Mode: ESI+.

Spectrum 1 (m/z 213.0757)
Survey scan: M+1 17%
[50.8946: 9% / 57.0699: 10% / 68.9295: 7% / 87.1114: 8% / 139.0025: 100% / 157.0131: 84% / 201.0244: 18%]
C10H13O5+; most likely C10H12O5 as [M+H]+. No structure assigned. Confidence 0.99. RT 231 s. Energy setting: 23.
Possible structures for C10H12O5 [M+H]+ (probability): 2-butoxycarbonylfuran-3-carboxylic acid, CCCCOC(=O)c1occc1C(=O)O: 9%; 3-butoxycarbonylfuran-2-carboxylic acid, CCCCOC(=O)c1ccoc1C(=O)O: 3%; none of these: 88%
Annotated peaks: 57.0699: C4H9+; 157.0131: C6H5O5+

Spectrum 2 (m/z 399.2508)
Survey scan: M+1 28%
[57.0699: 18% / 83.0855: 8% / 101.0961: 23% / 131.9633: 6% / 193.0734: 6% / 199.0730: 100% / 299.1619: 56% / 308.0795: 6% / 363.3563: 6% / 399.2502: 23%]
Neutral formula C18H39O7P ([M+H]+); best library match Tri(butoxyethyl)phosphate, SMILES CCCCOCCOP(=O)(OCCOCCCC)OCCOCCCC. RT 221 s. Energy setting: 23.
Annotated peaks: 57.0699: C4H9+ (*CCCC); 83.0855: C6H11+; 101.0961: C6H13O+ (*CCOCCCC); 199.0730: C6H16O5P+; 299.1619: C12H28O6P+ (*OP(=O)(OCCOCCCC)OCCOCCCC); 399.2502: precursor

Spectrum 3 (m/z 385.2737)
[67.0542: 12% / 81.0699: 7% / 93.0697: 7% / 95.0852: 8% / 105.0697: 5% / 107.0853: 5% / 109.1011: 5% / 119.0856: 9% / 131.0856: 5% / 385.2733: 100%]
Composition C25H37O3+; not identified further. Confidence 0.98. RT 240 s. Energy setting: 23.
Annotated peaks: 67.0542: C5H7+; 81.0699: C6H9+; 93.0697: C7H9+; 95.0852: C7H11+; 105.0697: C8H9+; 107.0853: C8H11+; 109.1011: C8H13+; 119.0856: C9H11+; 131.0856: C10H11+; 385.2733: precursor

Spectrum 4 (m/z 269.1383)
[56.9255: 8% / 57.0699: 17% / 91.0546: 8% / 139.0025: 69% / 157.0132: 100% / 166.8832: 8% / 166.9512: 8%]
C14H21O5+; most likely C14H20O5 as [M+H]+. No structure assigned. Confidence 0.91. RT 232 s. Energy setting: 23.
Annotated peaks: 57.0699: C4H9+; 91.0546: C7H7+; 157.0132: C6H5O5+

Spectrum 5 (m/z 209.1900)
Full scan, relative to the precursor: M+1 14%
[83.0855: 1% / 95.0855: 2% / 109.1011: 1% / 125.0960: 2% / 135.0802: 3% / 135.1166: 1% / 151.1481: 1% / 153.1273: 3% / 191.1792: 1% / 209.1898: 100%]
Composition C14H25O+; not identified further. Confidence 1.00. RT 192 s. Energy setting: 23.
Possible structures (probability): 2,4,7,9-Tetramethyl-5-decyne-4,7-diol, CC(C)CC(C)(O)C#CC(C)(O)CC(C)C as [M+H-H2O]+: 30%; 1,3a,7,7,7a-pentamethyl-3,4,5,6-tetrahydro-1H-inden-2-one, CC1C(=O)CC2(C)CCCC(C)(C)C12C as [M+H]+: 6%; 2-hexyl-4,4-dimethylcyclohex-2-en-1-one, CCCCCCC1=CC(C)(C)CCC1=O as [M+H]+: 3%; 3-hexyl-5,5-dimethylcyclohex-2-en-1-one, CCCCCCC1=CC(=O)CC(C)(C)C1 as [M+H]+: 3%; none of these: 58%
Annotated peaks: 83.0855: C6H11+; 95.0855: C7H11+; 109.1011: C8H13+; 125.0960: C8H13O+; 135.1166: C10H15+; 151.1481: C11H19+; 153.1273: C10H17O+; 191.1792: C14H23+; 209.1898: precursor

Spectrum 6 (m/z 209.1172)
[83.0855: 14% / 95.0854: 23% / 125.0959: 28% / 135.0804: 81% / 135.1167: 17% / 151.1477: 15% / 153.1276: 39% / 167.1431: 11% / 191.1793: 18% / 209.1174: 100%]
Composition C12H17O3+; not identified further. Confidence 1.00. RT 213 s. Energy setting: 23.
Annotated peaks: 83.0855: C6H11+; 95.0854: C7H11+; 125.0959: C8H13O+; 135.0804: C9H11O+; 135.1167: C10H15+; 153.1276: C10H17O+; 209.1174: precursor

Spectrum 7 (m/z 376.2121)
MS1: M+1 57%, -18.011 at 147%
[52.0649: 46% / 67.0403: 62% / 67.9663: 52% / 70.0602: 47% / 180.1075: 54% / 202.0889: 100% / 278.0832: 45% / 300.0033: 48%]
Not annotated. RT 184 s. Energy setting: 23.

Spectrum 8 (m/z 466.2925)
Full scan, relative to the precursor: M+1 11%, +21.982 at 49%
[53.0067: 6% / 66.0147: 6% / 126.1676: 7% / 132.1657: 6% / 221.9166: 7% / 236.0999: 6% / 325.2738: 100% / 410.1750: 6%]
[M+H]+ of LPE 17:1, C22H44NO7P (rule-based lipid annotation). RT 246 s. Energy setting: 23.
Annotated peaks: 325.2738: C20H37O3+

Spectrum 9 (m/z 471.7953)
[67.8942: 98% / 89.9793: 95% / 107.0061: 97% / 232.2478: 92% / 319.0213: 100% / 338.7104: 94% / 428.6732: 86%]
Not annotated. RT 196 s. Energy setting: 23.

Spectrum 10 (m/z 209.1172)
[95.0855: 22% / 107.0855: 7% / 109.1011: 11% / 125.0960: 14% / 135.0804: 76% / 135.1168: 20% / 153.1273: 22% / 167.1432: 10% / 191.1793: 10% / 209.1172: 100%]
Composition C12H17O3+; not identified further. Confidence 0.99. RT 225 s. Energy setting: 23.
Annotated peaks: 95.0855: C7H11+; 107.0855: C8H11+; 109.1011: C8H13+; 125.0960: C8H13O+; 135.0804: C9H11O+; 135.1168: C10H15+; 153.1273: C10H17O+; 209.1172: precursor

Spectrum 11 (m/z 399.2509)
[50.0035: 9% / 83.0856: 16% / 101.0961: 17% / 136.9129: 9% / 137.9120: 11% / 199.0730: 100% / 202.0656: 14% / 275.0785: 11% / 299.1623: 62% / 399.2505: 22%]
C18H39O7P, seen as [M+H]+; assigned to Tri(butoxyethyl)phosphate, CCCCOCCOP(=O)(OCCOCCCC)OCCOCCCC. Confidence 0.91. RT 188 s. Energy setting: 23.
Possible structures for C18H39O7P [M+H]+ (probability): Tri(butoxyethyl)phosphate, CCCCOCCOP(=O)(OCCOCCCC)OCCOCCCC: 91%; none of these: 9%
Annotated peaks: 83.0856: C6H11+; 101.0961: C6H13O+ (*CCOCCCC); 199.0730: C6H16O5P+; 299.1623: C12H28O6P+ (*OP(=O)(OCCOCCCC)OCCOCCCC); 399.2505: precursor

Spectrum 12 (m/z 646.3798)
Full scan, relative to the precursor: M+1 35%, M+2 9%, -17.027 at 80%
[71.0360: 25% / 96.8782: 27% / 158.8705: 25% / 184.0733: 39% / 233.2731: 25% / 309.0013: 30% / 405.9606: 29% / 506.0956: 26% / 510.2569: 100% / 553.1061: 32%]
No annotation. RT 266 s. Energy setting: 23.

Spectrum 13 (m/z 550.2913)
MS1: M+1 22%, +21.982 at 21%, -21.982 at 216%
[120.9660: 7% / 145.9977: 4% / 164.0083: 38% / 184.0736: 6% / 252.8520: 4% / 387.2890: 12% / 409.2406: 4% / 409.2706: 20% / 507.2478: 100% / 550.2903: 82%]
Composition C27H46NNaO7P+; not identified further. Confidence 0.98. RT 260 s. Energy setting: 23.
Annotated peaks: 145.9977: C2H6NNaO3P+; 164.0083: C2H8NNaO4P+; 387.2890: C25H39O3+; 409.2706: C25H38NaO3+; 507.2478: C25H41NaO7P+; 550.2903: precursor

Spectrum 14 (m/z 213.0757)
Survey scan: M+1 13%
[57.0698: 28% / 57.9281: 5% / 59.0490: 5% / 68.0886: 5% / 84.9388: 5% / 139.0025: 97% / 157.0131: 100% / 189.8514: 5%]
C10H13O5+; most likely C10H12O5 as [M+H]+. No structure assigned. Confidence 0.99. RT 252 s. Energy setting: 23.
Possible structures for C10H12O5 [M+H]+ (probability): 2-butoxycarbonylfuran-3-carboxylic acid, CCCCOC(=O)c1occc1C(=O)O: 9%; 3-butoxycarbonylfuran-2-carboxylic acid, CCCCOC(=O)c1ccoc1C(=O)O: 3%; none of these: 88%
Annotated peaks: 57.0698: C4H9+; 59.0490: C3H7O+; 157.0131: C6H5O5+

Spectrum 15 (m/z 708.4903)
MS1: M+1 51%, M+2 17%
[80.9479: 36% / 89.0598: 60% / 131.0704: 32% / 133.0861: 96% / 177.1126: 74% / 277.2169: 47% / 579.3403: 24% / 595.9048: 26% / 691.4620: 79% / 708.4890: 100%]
C36H70NO12+; most likely C36H66O12 as [M+NH4]+. No structure assigned. Confidence 0.93. RT 184 s. Energy setting: 23.
Possible structures for C36H66O12 [M+NH4]+ (probability): CCCCCCCCc1ccc(OCCOCCOCCOCCOCCOCCOCCOCCOCCOCCOCCO)cc1: 42%; Octoxynol-11, CC(C)(C)CC(C)(C)c1ccc(OCCOCCOCCOCCOCCOCCOCCOCCOCCOCCOCCO)cc1: 36%; none of these: 22%
Annotated peaks: 89.0598: C4H9O2+; 131.0704: C6H11O3+; 133.0861: C6H13O3+; 177.1126: C8H17O4+; 277.2169: C18H29O2+; 691.4620: C36H67O12+; 708.4890: precursor

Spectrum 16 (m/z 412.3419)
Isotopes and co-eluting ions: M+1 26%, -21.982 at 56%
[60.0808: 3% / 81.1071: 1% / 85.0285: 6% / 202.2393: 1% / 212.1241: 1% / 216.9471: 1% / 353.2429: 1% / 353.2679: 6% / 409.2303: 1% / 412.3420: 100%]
acylcarnitine; CAR 17:1; C24H45NO4; [M+H]+. Double-bond position and branching are not determined. RT 248 s. Energy setting: 23.
Annotated peaks: 60.0808: C3H10N+; 85.0285: C4H5O2+; 353.2679: C21H37O4+; 412.3420: precursor

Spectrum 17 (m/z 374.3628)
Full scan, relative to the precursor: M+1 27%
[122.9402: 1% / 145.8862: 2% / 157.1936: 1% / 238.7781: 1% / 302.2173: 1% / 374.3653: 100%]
No annotation. RT 209 s. Energy setting: 23.

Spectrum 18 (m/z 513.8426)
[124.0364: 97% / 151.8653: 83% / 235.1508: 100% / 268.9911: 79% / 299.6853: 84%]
Unassigned. RT 196 s. Energy setting: 23.

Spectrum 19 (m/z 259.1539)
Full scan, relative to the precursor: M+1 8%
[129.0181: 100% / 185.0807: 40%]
C13H23O5+; most likely C13H22O5 as [M+H]+. No structure assigned. Confidence 0.95. RT 256 s. Energy setting: 23.
Possible structures for C13H22O5 [M+H]+ (probability): bis(2-methylpropyl) 3-oxopentanedioate, CC(C)COC(=O)CC(=O)CC(=O)OCC(C)C: 7%; dibutyl 3-oxopentanedioate, CCCCOC(=O)CC(=O)CC(=O)OCCCC: 7%; dibutyl 2-acetylpropanedioate, CCCCOC(=O)C(C(C)=O)C(=O)OCCCC: 6%; bis(2-methylpropyl) 2-acetylpropanedioate, CC(=O)C(C(=O)OCC(C)C)C(=O)OCC(C)C: 5%; none of these: 75%
Annotated peaks: 129.0181: C5H5O4+; 185.0807: C9H13O4+

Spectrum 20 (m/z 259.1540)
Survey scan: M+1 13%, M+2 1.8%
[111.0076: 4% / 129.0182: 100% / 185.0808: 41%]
C13H23O5+; most likely C13H22O5 as [M+H]+. No structure assigned. Confidence 0.93. RT 203 s. Energy setting: 23.
Possible structures for C13H22O5 [M+H]+ (probability): bis(2-methylpropyl) 3-oxopentanedioate, CC(C)COC(=O)CC(=O)CC(=O)OCC(C)C: 6%; dibutyl 3-oxopentanedioate, CCCCOC(=O)CC(=O)CC(=O)OCCCC: 6%; dibutyl 2-acetylpropanedioate, CCCCOC(=O)C(C(C)=O)C(=O)OCCCC: 6%; bis(2-methylpropyl) 2-acetylpropanedioate, CC(=O)C(C(=O)OCC(C)C)C(=O)OCC(C)C: 5%; none of these: 77%
Annotated peaks: 129.0182: C5H5O4+; 185.0808: C9H13O4+

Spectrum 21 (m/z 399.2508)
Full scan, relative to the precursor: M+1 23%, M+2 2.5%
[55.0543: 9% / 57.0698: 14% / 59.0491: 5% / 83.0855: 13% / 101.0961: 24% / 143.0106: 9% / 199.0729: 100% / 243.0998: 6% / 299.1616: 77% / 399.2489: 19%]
[M+H]+, C18H39O7P, CCCCOCCOP(=O)(OCCOCCCC)OCCOCCCC, Tri(butoxyethyl)phosphate [level 2]. RT 210 s. Energy setting: 23.
Annotated peaks: 55.0543: C4H7+; 57.0698: C4H9+ (*CCCC); 59.0491: C3H7O+; 83.0855: C6H11+; 101.0961: C6H13O+ (*CCOCCCC); 143.0106: C2H8O5P+; 199.0729: C6H16O5P+; 243.0998: C8H20O6P+; 299.1616: C12H28O6P+ (*OP(=O)(OCCOCCCC)OCCOCCCC); 399.2489: precursor

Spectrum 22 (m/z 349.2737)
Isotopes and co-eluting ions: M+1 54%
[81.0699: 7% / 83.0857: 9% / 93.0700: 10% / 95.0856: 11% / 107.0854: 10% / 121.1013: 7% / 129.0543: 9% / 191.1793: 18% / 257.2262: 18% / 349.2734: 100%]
Composition C22H37O3+; not identified further. Confidence 0.91. RT 250 s. Energy setting: 23.
Possible structures for C22H36O3 [M+H]+ (probability): incensole acetate, CC(=O)OC1CCC(C)=CCCC(C)=CCC2(C(C)C)CCC1(C)O2: 14%; CCOC(=O)C=C(C)C=CC1C(C)(O)CCC2C(C)(C)CCCC21C: 12%; CCC(=O)OC1CCC2C3CCC4CC(O)CCC4(C)C3CCC12C (in silico): 3%; none of these: 71%
Annotated peaks: 81.0699: C6H9+; 83.0857: C6H11+; 93.0700: C7H9+; 95.0856: C7H11+; 107.0854: C8H11+; 121.1013: C9H13+; 129.0543: C6H9O3+; 191.1793: C14H23+; 257.2262: C19H29+; 349.2734: precursor

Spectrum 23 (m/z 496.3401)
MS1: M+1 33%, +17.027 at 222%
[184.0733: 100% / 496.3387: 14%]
Composition C24H51NO7P+; not identified further. Confidence 1.00. RT 257 s. Energy setting: 23.
Annotated peaks: 184.0733: C5H15NO4P+; 496.3387: precursor

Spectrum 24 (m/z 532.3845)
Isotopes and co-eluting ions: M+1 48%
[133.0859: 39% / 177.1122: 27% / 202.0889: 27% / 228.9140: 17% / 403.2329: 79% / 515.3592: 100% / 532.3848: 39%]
Best ion formula, uncertain: C28H54NO8+. Confidence 0.57. RT 217 s. Energy setting: 23.
Annotated peaks: 403.2329: C20H35O8+; 515.3592: C28H51O8+; 532.3848: precursor

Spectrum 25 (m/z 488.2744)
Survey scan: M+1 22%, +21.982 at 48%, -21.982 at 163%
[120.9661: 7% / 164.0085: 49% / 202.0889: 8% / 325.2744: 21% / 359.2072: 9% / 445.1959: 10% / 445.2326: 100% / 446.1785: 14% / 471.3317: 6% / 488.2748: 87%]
C22H44NNaO7P+; most likely C22H44NO7P as [M+Na]+. No structure assigned. Confidence 0.95. RT 246 s. Energy setting: 23.
Annotated peaks: 164.0085: C2H8NNaO4P+; 325.2744: C20H37O3+; 445.2326: C20H39NaO7P+; 488.2748: precursor

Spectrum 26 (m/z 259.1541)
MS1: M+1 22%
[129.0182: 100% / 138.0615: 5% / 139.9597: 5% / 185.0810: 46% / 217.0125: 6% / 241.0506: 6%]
C13H23O5+; most likely C13H22O5 as [M+H]+. No structure assigned. Confidence 0.92. RT 182 s. Energy setting: 23.
Possible structures for C13H22O5 [M+H]+ (probability): dibutyl 3-oxopentanedioate, CCCCOC(=O)CC(=O)CC(=O)OCCCC: 8%; dibutyl 2-acetylpropanedioate, CCCCOC(=O)C(C(C)=O)C(=O)OCCCC: 4%; none of these: 88%
Annotated peaks: 129.0182: C5H5O4+; 185.0810: C9H13O4+

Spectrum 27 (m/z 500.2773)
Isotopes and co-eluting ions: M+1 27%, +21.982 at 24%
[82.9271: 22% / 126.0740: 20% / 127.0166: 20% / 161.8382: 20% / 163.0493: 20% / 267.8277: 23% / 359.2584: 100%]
Level 3: LPE 20:5 | C25H42NO7P | [M+H]+. RT 203 s. Energy setting: 23.
Annotated peaks: 359.2584: C23H35O3+

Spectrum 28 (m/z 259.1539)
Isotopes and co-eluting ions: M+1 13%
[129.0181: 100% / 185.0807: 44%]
C13H23O5+; most likely C13H22O5 as [M+H]+. No structure assigned. Confidence 0.94. RT 235 s. Energy setting: 23.
Possible structures for C13H22O5 [M+H]+ (probability): bis(2-methylpropyl) 3-oxopentanedioate, CC(C)COC(=O)CC(=O)CC(=O)OCC(C)C: 7%; dibutyl 3-oxopentanedioate, CCCCOC(=O)CC(=O)CC(=O)OCCCC: 7%; dibutyl 2-acetylpropanedioate, CCCCOC(=O)C(C(C)=O)C(=O)OCCCC: 6%; bis(2-methylpropyl) 2-acetylpropanedioate, CC(=O)C(C(=O)OCC(C)C)C(=O)OCC(C)C: 5%; none of these: 75%
Annotated peaks: 129.0181: C5H5O4+; 185.0807: C9H13O4+

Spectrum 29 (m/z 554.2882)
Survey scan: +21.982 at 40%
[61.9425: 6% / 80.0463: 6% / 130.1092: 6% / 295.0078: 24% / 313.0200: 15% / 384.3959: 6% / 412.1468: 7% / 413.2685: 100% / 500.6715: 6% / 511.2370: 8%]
Not annotated. RT 264 s. Energy setting: 23.

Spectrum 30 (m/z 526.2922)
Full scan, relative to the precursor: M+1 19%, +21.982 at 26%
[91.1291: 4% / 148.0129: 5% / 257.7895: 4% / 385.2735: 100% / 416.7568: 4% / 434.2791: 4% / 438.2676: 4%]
Level 3: LPE 22:6 | C27H44NO7P | [M+H]+. RT 238 s. Energy setting: 23.
Annotated peaks: 385.2735: C25H37O3+

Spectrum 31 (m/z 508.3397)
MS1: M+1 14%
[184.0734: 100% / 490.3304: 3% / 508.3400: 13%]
Composition C25H51NO7P+; not identified further. Class: Glycerophospholipids. Confidence 1.00. RT 243 s. Energy setting: 23.
Annotated peaks: 184.0734: C5H15NO4P+; 508.3400: precursor

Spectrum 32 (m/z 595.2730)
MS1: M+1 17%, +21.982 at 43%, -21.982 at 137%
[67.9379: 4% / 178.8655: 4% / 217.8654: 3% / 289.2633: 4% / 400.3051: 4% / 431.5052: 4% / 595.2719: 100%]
Unknown. RT 183 s. Energy setting: 23.

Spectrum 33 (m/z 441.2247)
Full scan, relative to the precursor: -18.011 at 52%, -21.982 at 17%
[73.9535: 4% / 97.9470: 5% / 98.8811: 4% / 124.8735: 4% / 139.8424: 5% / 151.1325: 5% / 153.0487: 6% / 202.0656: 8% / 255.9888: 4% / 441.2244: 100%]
No annotation. RT 213 s. Energy setting: 23.

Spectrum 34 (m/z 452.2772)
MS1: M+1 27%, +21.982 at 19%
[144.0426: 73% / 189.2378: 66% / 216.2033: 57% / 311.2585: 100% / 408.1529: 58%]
[M+H]+ of LPE 16:1, C21H42NO7P (rule-based lipid annotation). RT 224 s. Energy setting: 23.
Annotated peaks: 144.0426: C2H11NO4P+; 311.2585: C19H35O3+

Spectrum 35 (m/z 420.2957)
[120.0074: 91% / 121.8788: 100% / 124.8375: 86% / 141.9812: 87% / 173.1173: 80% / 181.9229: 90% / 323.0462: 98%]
Unknown. RT 186 s. Energy setting: 23.

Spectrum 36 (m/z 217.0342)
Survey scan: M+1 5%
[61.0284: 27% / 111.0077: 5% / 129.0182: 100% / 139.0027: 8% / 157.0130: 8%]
Composition C8H9O7+; not identified further. Confidence 0.97. RT 252 s. Energy setting: 23.
Annotated peaks: 61.0284: C2H5O2+; 111.0077: C5H3O3+; 129.0182: C5H5O4+; 157.0130: C6H5O5+

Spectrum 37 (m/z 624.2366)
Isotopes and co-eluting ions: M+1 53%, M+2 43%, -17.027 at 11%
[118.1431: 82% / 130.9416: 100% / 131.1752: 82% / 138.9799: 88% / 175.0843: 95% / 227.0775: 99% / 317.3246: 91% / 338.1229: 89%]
Not annotated. RT 219 s. Energy setting: 23.

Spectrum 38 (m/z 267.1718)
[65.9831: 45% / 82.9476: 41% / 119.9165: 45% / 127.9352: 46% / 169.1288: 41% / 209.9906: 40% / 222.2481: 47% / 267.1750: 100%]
Unknown. RT 187 s. Energy setting: 23.

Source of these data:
Species: Homo sapiens
Mass spectrometer: Thermo Orbitrap Exploris 240
Preparation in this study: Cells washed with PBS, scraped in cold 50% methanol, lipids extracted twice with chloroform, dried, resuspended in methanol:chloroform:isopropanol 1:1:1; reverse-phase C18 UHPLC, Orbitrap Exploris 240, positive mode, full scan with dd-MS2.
Time: 72 hours post infection
Material: cultured fibroblast cells
Treatment: HCMV infection (TB40/E-GFP)
Strain: HFF-hTERT fibroblasts
This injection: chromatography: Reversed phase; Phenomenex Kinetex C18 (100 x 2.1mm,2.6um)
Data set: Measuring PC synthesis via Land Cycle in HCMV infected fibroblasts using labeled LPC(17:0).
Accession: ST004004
